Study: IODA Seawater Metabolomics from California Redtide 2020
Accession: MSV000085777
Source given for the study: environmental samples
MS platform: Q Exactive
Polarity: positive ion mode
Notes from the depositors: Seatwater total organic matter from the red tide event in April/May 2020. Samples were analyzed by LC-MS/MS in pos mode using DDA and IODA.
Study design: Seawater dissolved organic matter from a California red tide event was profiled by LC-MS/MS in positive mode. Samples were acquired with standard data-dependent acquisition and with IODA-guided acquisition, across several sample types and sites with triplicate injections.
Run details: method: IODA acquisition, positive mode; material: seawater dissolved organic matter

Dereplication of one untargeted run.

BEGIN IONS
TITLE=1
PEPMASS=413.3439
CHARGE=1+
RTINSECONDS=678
81.0705 8 C6H9+
83.0861 54 C6H11+
85.1017 20 C6H13+
87.0446 17 C4H7O2+
89.0425 14 C4H9S+
93.0704 4 C7H9+
95.0860 7 C7H11+
97.1017 54 C7H13+
109.1018 5 C8H13+
111.1172 42 C8H15+
117.0372 100 C5H9OS+
125.1327 13 C9H17+
133.1013 5
135.0478 10 C5H11O2S+
END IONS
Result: C25H49O2S+; most likely C25H48O2S as [M+H]+. No structure assigned. Likely class: Fatty Acyls.
Possible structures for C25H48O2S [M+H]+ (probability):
CSCCCC(=O)OCC=C(C)CCCC(C)CCCC(C)CCCC(C)C (in silico) 16%
not listed 84%

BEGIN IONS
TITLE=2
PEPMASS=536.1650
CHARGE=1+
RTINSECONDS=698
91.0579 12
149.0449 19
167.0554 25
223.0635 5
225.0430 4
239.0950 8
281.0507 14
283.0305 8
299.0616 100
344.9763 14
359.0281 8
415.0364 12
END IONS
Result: No annotation.

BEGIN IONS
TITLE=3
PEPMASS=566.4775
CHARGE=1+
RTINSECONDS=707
76.0400 100 C2H6NO2+
81.0705 20 C6H9+
83.0861 16 C6H11+
89.0603 14
93.0704 9 C7H9+
95.0861 16 C7H11+
97.1016 17 C7H13+
107.0861 12 C8H11+
109.1017 13 C8H13+
111.1173 7 C8H15+
121.1015 16
123.1172 5 C9H15+
133.0863 11
135.1170 17 C10H15+
149.1328 11 C11H17+
233.2268 18 C17H29+
239.1487 15
251.2371 9 C17H31O+
298.2735 5 C18H36NO2+
311.2945 23 C20H39O2+
326.2692 87 C19H36NO3+
344.2795 13 C19H38NO4+
END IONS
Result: C34H64NO5+; most likely C34H63NO5 as [M+H]+. No structure assigned. Likely class: Carboxylic acids and derivatives.
Possible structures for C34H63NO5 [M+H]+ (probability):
CC(C)CCCCCCCC=CCCC(=O)OC(CCCCCCCCCCCC(C)C)CC(=O)NCC(=O)O 19%
CCCCCC=CCCCCCCCC(=O)OC(CCCCCCCC)CCCCCCCC(=O)NCC(=O)O 6%
not listed 75%

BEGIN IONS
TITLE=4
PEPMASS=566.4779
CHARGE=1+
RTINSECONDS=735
76.0400 7 C2H6NO2+
81.0707 6 C6H9+
83.0862 6 C6H11+
90.0555 100 C3H8NO2+
95.0861 4 C7H11+
97.1015 5 C7H13+
121.1015 8
135.1170 7 C10H15+
219.2117 4 C16H27+
237.2215 11 C16H29O+
266.2472 5 C17H32NO+
312.2527 6 C18H34NO3+
326.2691 45 C19H36NO3+
344.2798 12 C19H38NO4+
END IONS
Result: C34H64NO5+; most likely C34H63NO5 as [M+H]+. No structure assigned. Likely class: Carboxylic acids and derivatives.
Possible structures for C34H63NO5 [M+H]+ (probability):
COC(=O)CNC(=O)CC(CCCCCCCCCCC(C)C)OC(=O)CCC=CCCCCCCCC(C)C (in silico) 14%
not listed 86%

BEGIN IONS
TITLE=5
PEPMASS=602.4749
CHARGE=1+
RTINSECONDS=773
104.1074 100 C5H14NO+
132.1021 17 C6H14NO2+
362.2668 9 C20H37NNaO3+
END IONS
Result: C35H65NNaO5+; most likely C35H65NO5 as [M+Na]+. No structure assigned. This ion alone may not settle the call.

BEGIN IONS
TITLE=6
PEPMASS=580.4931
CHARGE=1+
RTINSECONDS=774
81.0705 6 C6H9+
83.0861 5 C6H11+
90.0555 100 C3H8NO2+
95.0859 7 C7H11+
97.1017 6 C7H13+
121.1014 8
135.1170 5 C10H15+
233.2265 5 C17H29+
280.2633 5 C18H34NO+
326.2694 5 C19H36NO3+
340.2847 41 C20H38NO3+
358.2951 12 C20H40NO4+
END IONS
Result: Composition C35H66NO5+; not identified further. Likely class: Carboxylic acids and derivatives.

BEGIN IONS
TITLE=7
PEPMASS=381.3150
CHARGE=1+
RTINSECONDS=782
79.0549 2 C6H7+
81.0705 12 C6H9+
93.0703 1 C7H9+
95.0861 2 C7H11+
105.0703 2 C8H9+
107.0493 3 C7H7O+
107.0858 2 C8H11+
109.1016 2 C8H13+
111.1171 10 C8H15+
121.1012 2
133.1013 4
135.1170 2 C10H15+
145.1015 1
147.1172 2 C11H15+
149.1325 1 C11H17+
157.1013 3 C12H13+
161.1321 2 C12H17+
173.0957 1 C12H13O+
189.1642 2 C14H21+ (C13H20O lost)
245.2268 2 C18H29+ (C9H12O lost)
271.2053 2 C19H27O+ (C8H14 lost)
381.3150 100 precursor
END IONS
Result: Composition C27H41O+; not identified further. Likely class: Steroids and steroid derivatives.

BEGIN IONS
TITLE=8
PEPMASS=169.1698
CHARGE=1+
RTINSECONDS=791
81.0705 6 C6H9+ (C4H12N2 lost)
84.0815 7 C5H10N+ (C5H11N lost)
86.9564 21
86.9644 12
95.0859 5 C7H11+ (C3H10N2 lost)
96.0813 7 C6H10N+ (C4H11N lost)
98.0968 8 C6H12N+ (C4H9N lost)
104.9666 5
109.0651 10
123.0809 6
124.1123 100 C8H14N+ (C2H7N lost)
125.1075 71 C7H13N2+ (C3H8 lost)
126.1279 32 C8H16N+ (C2H5N lost)
127.9725 6
139.1231 7 C8H15N2+ (C2H6 lost)
140.1308 20
154.0737 63
167.1544 7
169.1702 35 precursor
END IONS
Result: C10H21N2+; most likely C10H20N2 as [M+H]+. No structure assigned.

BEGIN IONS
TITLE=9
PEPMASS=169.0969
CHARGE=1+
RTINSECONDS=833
79.0549 6 C6H7+ (C2H6N2O2 lost)
81.0705 19 C6H9+ (C2H4N2O2 lost)
95.0496 5 C6H7O+ (C2H6N2O lost)
95.0860 11 C7H11+ (CH2N2O2 lost)
98.0604 7 C5H8NO+ (C3H5NO lost)
105.0702 6
109.0289 5 C6H5O2+ (C2H8N2 lost)
109.0651 36 C7H9O+ (CH4N2O lost)
109.1016 8
111.0808 4 C7H11O+ (CH2N2O lost)
123.0806 17
123.1170 7
124.1121 4
125.1074 7 C7H13N2+ (CO2 lost)
136.0633 5
137.0599 5
151.0751 8
151.0867 13 C8H11N2O+ (H2O lost)
151.1118 5
152.0707 7 C8H10NO2+ (NH3 lost)
154.0737 100 C7H10N2O2+•
169.0973 81 precursor
END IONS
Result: C8H13N2O2+; most likely C8H12N2O2 as [M+H]+. No structure assigned.

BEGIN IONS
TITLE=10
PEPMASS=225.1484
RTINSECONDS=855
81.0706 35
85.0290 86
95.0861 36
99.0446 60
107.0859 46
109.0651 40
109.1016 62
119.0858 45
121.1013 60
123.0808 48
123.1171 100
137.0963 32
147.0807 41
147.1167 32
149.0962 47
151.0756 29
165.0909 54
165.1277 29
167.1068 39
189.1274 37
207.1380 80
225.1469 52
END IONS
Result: Unknown.

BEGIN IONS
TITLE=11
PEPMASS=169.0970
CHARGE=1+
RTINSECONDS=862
79.0549 7 C6H7+ (C2H6N2O2 lost)
81.0705 19 C6H9+ (C2H4N2O2 lost)
95.0495 5 C6H7O+ (C2H6N2O lost)
95.0860 12 C7H11+ (CH2N2O2 lost)
98.0606 8 C5H8NO+ (C3H5NO lost)
105.0703 5
109.0287 4 C6H5O2+ (C2H8N2 lost)
109.0651 37 C7H9O+ (CH4N2O lost)
109.1015 8
111.0443 7 C6H7O2+ (C2H6N2 lost)
111.0809 5 C7H11O+ (CH2N2O lost)
123.0807 20
123.1169 6
124.1123 5
136.0633 5
141.1024 4 C7H13N2O+ (CO lost)
151.0754 9
151.0869 16 C8H11N2O+ (H2O lost)
151.1119 4
152.0706 7 C8H10NO2+ (NH3 lost)
154.0737 100 C7H10N2O2+•
169.0973 88 precursor
END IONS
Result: C8H13N2O2+; most likely C8H12N2O2 as [M+H]+. No structure assigned.
